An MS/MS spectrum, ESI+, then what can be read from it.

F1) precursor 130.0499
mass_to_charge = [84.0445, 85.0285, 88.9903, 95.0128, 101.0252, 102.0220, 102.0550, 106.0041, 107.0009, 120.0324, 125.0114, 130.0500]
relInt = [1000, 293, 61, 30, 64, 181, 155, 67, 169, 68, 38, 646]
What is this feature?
The ion is C5H8NO3+. Elutes at 14 s.
Assigned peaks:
130.0500 C5H8NO3+ (precursor)
102.0550 C4H8NO2+
85.0285 C4H5O2+
84.0445 C4H6NO+
Structure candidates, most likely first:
glutamic acid, NC(CCC(=O)O)C(=O)O as [M+H-H2O]+, p=10%
4-Oxoproline, O=C1CNC(C(=O)O)C1 as [M+H]+, p=7%
2-amino-5-oxopent-3-enoic acid, NC(C=CC=O)C(=O)O as [M+H]+, p=5%
Pyroglutamic acid, O=C1CCC(C(=O)O)N1 as [M+H]+, p=5%
not listed, p=73%

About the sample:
Source given for the study: environmental samples
MS platform: Q Exactive
Preparation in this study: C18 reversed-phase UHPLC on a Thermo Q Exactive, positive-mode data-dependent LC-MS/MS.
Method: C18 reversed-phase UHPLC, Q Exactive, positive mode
Study: EMP 500 Metabolomics
